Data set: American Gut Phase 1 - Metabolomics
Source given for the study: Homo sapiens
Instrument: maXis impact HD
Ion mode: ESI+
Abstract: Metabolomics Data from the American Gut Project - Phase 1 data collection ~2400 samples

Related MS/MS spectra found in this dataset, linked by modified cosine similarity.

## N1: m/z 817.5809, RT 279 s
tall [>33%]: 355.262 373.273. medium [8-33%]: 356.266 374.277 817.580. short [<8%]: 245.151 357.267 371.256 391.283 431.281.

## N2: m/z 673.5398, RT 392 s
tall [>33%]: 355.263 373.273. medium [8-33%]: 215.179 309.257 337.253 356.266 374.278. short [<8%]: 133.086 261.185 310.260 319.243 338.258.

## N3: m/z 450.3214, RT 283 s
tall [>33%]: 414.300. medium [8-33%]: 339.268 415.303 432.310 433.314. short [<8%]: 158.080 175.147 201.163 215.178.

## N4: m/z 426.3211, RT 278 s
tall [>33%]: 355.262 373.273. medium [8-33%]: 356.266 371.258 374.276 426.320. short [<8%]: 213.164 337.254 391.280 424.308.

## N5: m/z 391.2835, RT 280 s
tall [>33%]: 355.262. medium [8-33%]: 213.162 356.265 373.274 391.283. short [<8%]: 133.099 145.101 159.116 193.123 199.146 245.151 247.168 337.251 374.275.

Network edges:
N5 to N4: +35.038, +H5NO
N5 to N2: +282.256, +C18H34O2
N5 to N3: +59.038, +C2H5NO
N2 to N1: +144.041, +C6H8O4

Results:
N5: [M+H-H2O]+ of cholic acid (C24H40O5); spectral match. C12(C)CCC(O)CC1CC(O)C1C2CC(O)C2(C)C(C(C)CCC(=O)O)CCC12 The isomer CC(CCC(=O)O)C1CCC2(O)C3C(O)CC4CC(O)CCC4(C)C3CCC12C fits about as well.
N4: Level 2: cholic acid | C24H40O5 | [M+NH4]+ | CC(CCC(=O)O)C1CCC2C3C(O)CC4CC(O)CCC4(C)C3CC(O)C12C
N2: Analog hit: *OC1CCC2(C)C(C1)CC(O)C1C2CC(O)C2(C)C(C(C)CCC(=O)O)CCC12 with * = one 14:1 acyl chain | [M+H]+ | delta +56.0626 | +C4H8. Formula C42H72O6, [M+H]+. Treat the relationship as a lead only.
N3: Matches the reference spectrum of Glycoursodeoxycholic acid. Formula C26H43NO5, ion [M+H]+, structure CC(CCC(=O)NCC(=O)O)C1CCC2C3C(O)CC4CC(O)CCC4(C)C3CCC12C.
N1: Ion formula C48H81O10+; adduct and structure open. Class: Steroids and steroid derivatives.
